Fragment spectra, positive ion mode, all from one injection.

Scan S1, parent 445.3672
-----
(91.0578,4)
(95.0861,2)
(149.0962,100) = C10H13O+
(165.0911,20) = C10H13O2+
(167.0556,3)
(175.1116,2)
(179.1068,4)
(189.1275,14) = C13H17O+
(359.0298,6)
(427.3579,4)
-----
Composition C29H49O3+; not identified further. Likely class: Prenol lipids. Observed at 434 s.

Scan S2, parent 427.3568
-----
(81.0705,3)
(95.0863,3)
(109.1017,3)
(121.1016,3)
(123.1170,2)
(135.1171,2)
(149.0963,100) = C10H13O+
(151.0755,16) = C9H11O2+
(165.0912,28) = C10H13O2+
(191.1069,6) = C12H15O2+
(205.1226,7) = C13H17O2+
-----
Composition C29H47O2+; not identified further. Observed at 398 s.

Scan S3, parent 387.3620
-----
(81.0705,80) = C6H9+
(83.0861,22) = C6H11+
(93.0705,22) = C7H9+
(95.0861,100) = C7H11+
(107.0857,29) = C8H11+
(109.1016,79) = C8H13+
(121.1014,44) = C9H13+
(123.1169,43) = C9H15+
(135.1171,79) = C10H15+
(149.1326,73) = C11H17+
(163.1481,53) = C12H19+
(189.1644,28) = C14H21+ loss of C13H26O
(369.3528,35) = C27H45+ loss of H2O
(387.3629,90) = precursor
-----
Composition C27H47O+; not identified further. Likely class: Steroids and steroid derivatives. Observed at 455 s.
Chance of each structure for C27H46O [M+H]+: CC(CO)CC=CC(C)C1CCC2C3CCC4CCCCC4(C)C3CCC12C: 0.11; Cholestan-3-One, CC(C)CCCC(C)C1CCC2C3CCC4CC(=O)CCC4(C)C3CCC12C: 0.08; CCCC(=O)CCC(C)C1CCC2C3CCC4CCCCC4(C)C3CCC12C: 0.04; none of these: 0.77

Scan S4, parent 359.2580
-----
(81.0705,11) = C6H9+
(95.0861,9) = C7H11+
(107.0859,4)
(109.1015,5) = C8H13+
(123.1175,4) = C9H15+
(135.1169,6) = C10H15+
(149.1326,4) = C11H17+
(151.0754,51) = C9H11O2+
(175.1119,10) = C12H15O+ loss of C11H20O2
(177.0912,16) = C11H13O2+ loss of C12H22O
(191.1068,100) = C12H15O2+ loss of C11H20O
(205.1225,20) = C13H17O2+ loss of C10H18O
(217.1223,5) = C14H17O2+ loss of C9H18O
(359.2576,11) = precursor
-----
Composition C23H35O3+; not identified further. Observed at 396 s.

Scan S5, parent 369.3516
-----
(81.0706,34) = C6H9+
(95.0860,27) = C7H11+
(97.1022,13) = C7H13+
(107.0862,12) = C8H11+
(109.1015,21) = C8H13+
(135.1170,24) = C10H15+
(147.1174,13) = C11H15+
(149.1331,16) = C11H17+
(161.1329,29) = C12H17+
(175.1482,22) = C13H19+ loss of C14H26
(189.1642,23) = C14H21+ loss of C13H24
(215.1799,17) = C16H23+ loss of C11H22
(287.2742,16) = C21H35+ loss of C6H10
(369.3520,100) = precursor
-----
Composition C27H45+; not identified further. Likely class: Steroids and steroid derivatives. Observed at 480 s.
Chance of each structure: Cholestan-3-One, CC(C)CCCC(C)C1CCC2C3CCC4CC(=O)CCC4(C)C3CCC12C as [M+H-H2O]+: 0.18; 5-beta-cholestan-3-beta,6-beta-diol, CC(C)CCCC(C)C1CCC2C3CC(O)C4CC(O)CCC4(C)C3CCC12C as [M+H-2H2O]+: 0.07; 5beta-cholestane-3alpha,7alpha-diol, CC(C)CCCC(C)C1CCC2C3C(O)CC4CC(O)CCC4(C)C3CCC12C as [M+H-2H2O]+: 0.06; 5alpha-Hydroxycholesterol, CC(C)CCCC(C)C1CCC2C3CCC4(O)CC(O)CCC4(C)C3CCC12C as [M+H-2H2O]+: 0.06; CC(C)CCCC(C)C1CCC2C3CCC4CC(O)CC(O)C4(C)C3CCC12C as [M+H-2H2O]+: 0.05; none of these: 0.58

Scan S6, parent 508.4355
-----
(126.1029,4)
(149.0971,8) = C10H13O+
(165.0912,100) = C10H13O2+
(205.1235,7) = C13H17O2+
(294.9753,5)
(336.3633,22) = C23H46N+ loss of C8H12O4
(354.3737,7) = C23H48NO+ loss of C8H10O3
(371.7963,5)
(373.2138,6)
(410.2628,5)
(427.3600,14)
(445.3680,9) = C29H49O3+ loss of C2H9NO
-----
Composition C31H58NO4+; not identified further. Observed at 440 s.

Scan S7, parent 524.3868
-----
(81.0705,6) = C6H9+
(83.0863,4)
(95.0862,10) = C7H11+
(109.1016,11) = C8H13+
(135.1171,8) = C10H15+
(142.0266,100) = C2H9NO4P+
(147.1170,14) = C11H15+
(149.1323,4) = C11H17+
(161.1323,13) = C12H17+
(175.1484,4)
(184.0733,4)
(215.1801,4)
(243.2119,4)
(383.3680,28) = C28H47+ loss of C2H8NO4P
-----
Ion C30H55NO4P+, likely [M+H]+ of C30H54NO4P; structure open. Observed at 422 s.
Chance of each structure for C30H54NO4P [M+H]+: CC(C)C(C)CCC(C)C1CCC2C3CC=C4CC(OP(=O)(O)OCCN)CCC4(C)C3CCC12C (in silico): 0.15; none of these: 0.85

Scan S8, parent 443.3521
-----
(81.0706,7) = C6H9+
(95.0859,7) = C7H11+
(97.1018,2)
(109.1015,7) = C8H13+
(123.1168,5) = C9H15+
(149.0965,8) = C10H13O+
(163.1122,6) = C11H15O+
(165.0911,100) = C10H13O2+
(177.0912,7) = C11H13O2+
(191.1065,8) = C12H15O2+
(205.1225,21) = C13H17O2+
(415.3204,3)
(425.3423,3)
(443.3519,11) = precursor
-----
Composition C29H47O3+; not identified further. Likely class: Prenol lipids. Observed at 470 s.

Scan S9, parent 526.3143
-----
(81.0705,6)
(85.1019,4)
(88.0399,39)
(95.0859,4) = C7H11+
(97.1018,5) = C7H13+
(98.9848,7) = H4O4P+
(106.0502,25) = C3H8NO3+
(109.1018,5) = C8H13+
(155.0104,31) = C3H8O5P+
(165.0910,4)
(173.0210,6) = C3H10O6P+
(341.3051,100) = C21H41O3+ loss of C3H8NO6P
(354.3009,9) = C21H40NO3+ loss of C3H9O6P
(421.2706,14) = C21H42O6P+ loss of C3H7NO3
-----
Tentative: LPS 18:0 (C24H48NO9P, [M+H]+). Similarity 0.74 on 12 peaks. Observed at 450 s.

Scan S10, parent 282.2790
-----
(81.0708,21) = C6H9+
(83.0863,27) = C6H11+ loss of C12H25NO
(95.0861,30) = C7H11+ loss of C11H25NO
(97.1017,36) = C7H13+ loss of C11H23NO
(109.1016,14) = C8H13+ loss of C10H23NO
(111.1175,16) = C8H15+ loss of C10H21NO
(114.0916,16) = C6H12NO+ loss of C12H24
(121.1014,26) = C9H13+ loss of C9H23NO
(125.0966,13) = C8H13O+ loss of C10H23N
(135.1168,20) = C10H15+ loss of C8H21NO
(149.1329,16) = C11H17+ loss of C7H19NO
(247.2420,39) = C18H31+ loss of H2O + NH3
(265.2530,36) = C18H33O+ loss of NH3
(282.2792,100) = precursor
-----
C18H35NO, seen as [M+H]+: FA 18:1 amide. The chain is known only by its carbons and double bonds. Observed at 440 s.

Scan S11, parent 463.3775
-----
(81.0705,5) = C6H9+
(83.0861,5) = C6H11+
(95.0860,5) = C7H11+
(109.1015,5) = C8H13+
(137.0966,3)
(149.0961,6) = C10H13O+
(163.1121,7) = C11H15O+
(165.0911,100) = C10H13O2+
(191.1069,5) = C12H15O2+
(199.1126,4) = C14H15O+
(203.1067,6) = C13H15O2+
(205.1220,9) = C13H17O2+
(427.3559,13)
(445.3668,15) = C29H49O3+ loss of H2O
-----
Composition C29H51O4+; not identified further. Likely class: Prenol lipids. Observed at 459 s.

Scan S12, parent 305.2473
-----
(81.0705,21) = C6H9+
(93.0704,25) = C7H9+
(95.0860,29) = C7H11+
(107.0861,11) = C8H11+ loss of C12H22O2
(109.1017,12) = C8H13+ loss of C12H20O2
(119.0857,13) = C9H11+ loss of C11H22O2
(121.1014,25) = C9H13+ loss of C11H20O2
(133.1013,12) = C10H13+ loss of C10H20O2
(147.1173,10) = C11H15+ loss of C9H18O2
(180.1022,13)
(221.1539,22) = C14H21O2+ loss of C6H12
(245.2269,11) = C18H29+ loss of C2H4O2
(287.2372,13) = C20H31O+ loss of H2O
(305.2478,100) = precursor
-----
Composition C20H33O2+; not identified further. Observed at 448 s.

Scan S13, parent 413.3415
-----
(81.0706,6) = C6H9+
(83.0862,3)
(95.0862,8) = C7H11+
(109.1016,4)
(111.1173,3)
(123.1171,3)
(151.0755,100) = C9H11O2+
(165.0912,22) = C10H13O2+
(175.1121,5) = C12H15O+
(177.0912,15) = C11H13O2+
(189.1279,6) = C13H17O+
(191.1068,40) = C12H15O2+
(205.1225,17) = C13H17O2+
(413.3405,16) = precursor
-----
Composition C28H45O2+; not identified further. Observed at 427 s.

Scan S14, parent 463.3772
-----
(81.0705,8) = C6H9+
(83.0859,8) = C6H11+
(95.0861,9) = C7H11+
(97.1015,6) = C7H13+
(149.0964,10) = C10H13O+
(151.0752,16) = C9H11O2+
(165.0912,100) = C10H13O2+
(167.0702,8) = C9H11O3+
(177.0910,11) = C11H13O2+
(191.1069,13) = C12H15O2+
(203.1072,7) = C13H15O2+
(205.1223,16) = C13H17O2+
(399.3273,6) = C27H43O2+ loss of C2H8O2
(427.3617,19)
-----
Ion C29H51O4+, likely [M+H]+ of C29H50O4; structure open. Likely class: Prenol lipids. Observed at 464 s.
Chance of each structure for C29H50O4 [M+H]+: Cc1c(C)c2c(c(C)c1O)CCC(C)(CCCC(C)CCCC(C)(O)CCCC(C)(C)O)O2: 0.24; Cc1c(C)c2c(c(C)c1O)CCC(C)(CCCC(C)CC(O)CC(C)CCCC(C)(C)O)O2: 0.09; none of these: 0.67

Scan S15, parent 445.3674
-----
(81.0704,6) = C6H9+
(83.0862,8) = C6H11+
(95.0858,6) = C7H11+
(97.1019,7) = C7H13+
(149.0965,11) = C10H13O+
(163.1118,4) = C11H15O+
(165.0911,100) = C10H13O2+
(177.0908,5) = C11H13O2+
(191.1065,8) = C12H15O2+
(203.1067,6) = C13H15O2+
(205.1224,13) = C13H17O2+
(219.1375,4) = C14H19O2+
(231.1376,5) = C15H19O2+
(427.3582,9) = C29H47O2+ loss of H2O
-----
Composition C29H49O3+; not identified further. Observed at 468 s.

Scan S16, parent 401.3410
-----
(81.0705,14) = C6H9+
(83.0500,8) = C5H7O+
(95.0861,23) = C7H11+
(97.0653,68) = C6H9O+
(109.0652,67) = C7H9O+
(109.1015,15) = C8H13+
(121.1017,11) = C9H13+
(123.1169,9) = C9H15+
(135.1171,13) = C10H15+
(149.1328,19) = C11H17+
(319.1942,19)
(337.2057,16)
(383.3316,21) = C27H43O+ loss of H2O
(401.3415,100) = precursor
-----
Composition C27H45O2+; not identified further. Observed at 447 s.

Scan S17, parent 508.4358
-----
(81.0706,5) = C6H9+
(83.0862,6) = C6H11+
(95.0861,4)
(97.1017,5) = C7H13+
(149.0961,5) = C10H13O+
(163.1123,4)
(165.0911,100) = C10H13O2+
(177.0911,4) = C11H13O2+
(191.1074,4)
(203.1065,4)
(205.1224,12) = C13H17O2+
(219.1381,3)
(345.2781,3)
(427.3574,70) = C29H47O2+ loss of C2H11NO2
-----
Composition C31H58NO4+; not identified further. Likely class: Prenol lipids. Observed at 452 s.

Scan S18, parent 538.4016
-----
(81.0706,5) = C6H9+
(95.0860,7) = C7H11+
(107.0859,3) = C8H11+
(109.1015,5) = C8H13+
(119.0859,4) = C9H11+
(123.1174,3) = C9H15+
(133.1012,3) = C10H13+
(135.1166,7) = C10H15+
(142.0265,100) = C2H9NO4P+
(147.1171,11) = C11H15+
(149.1325,4) = C11H17+
(161.1327,9) = C12H17+
(175.1486,3) = C13H19+
(397.3831,23) = C29H49+ loss of C2H8NO4P
-----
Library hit: CCC(CCC(C)C1CCC2C3CC=C4CC(OP(=O)(O)OCCN)CCC4(C)C3CCC12C)C(C)C; C31H56NO4P; [M+H]+. Observed at 436 s.

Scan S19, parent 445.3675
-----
(81.0705,4) = C6H9+
(83.0861,5) = C6H11+
(95.0861,4) = C7H11+
(97.1018,5) = C7H13+
(109.1015,4) = C8H13+
(149.0962,60) = C10H13O+
(151.0757,5) = C9H11O2+
(163.1118,5) = C11H15O+
(165.0911,100) = C10H13O2+
(177.0912,5) = C11H13O2+
(191.1067,6) = C12H15O2+
(203.1069,6) = C13H15O2+
(205.1225,12) = C13H17O2+
(427.3596,12)
-----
Composition C29H49O3+; not identified further. Observed at 457 s.

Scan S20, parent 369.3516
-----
(81.0706,30) = C6H9+
(83.0861,14) = C6H11+
(95.0861,43) = C7H11+
(107.0860,18) = C8H11+
(109.1017,38) = C8H13+
(121.1016,23) = C9H13+
(123.1172,20) = C9H15+
(135.1170,52) = C10H15+
(147.1169,27) = C11H15+
(149.1327,27) = C11H17+
(161.1328,23) = C12H17+
(163.1483,19) = C12H19+
(189.1639,29) = C14H21+ loss of C13H24
(369.3517,100) = precursor
-----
Composition C27H45+; not identified further. Observed at 456 s.

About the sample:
Source: Mus musculus
Instrument: Q Exactive
Preparation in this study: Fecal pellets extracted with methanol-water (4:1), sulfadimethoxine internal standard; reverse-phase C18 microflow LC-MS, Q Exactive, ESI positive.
Health: healthy
Extract: methanol-water (4:1)
Material: feces
Treatment: normal diet (control)
Time: day 68
Method: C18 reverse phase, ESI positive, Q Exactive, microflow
Data set: 09182020 Mouse diet study microflow
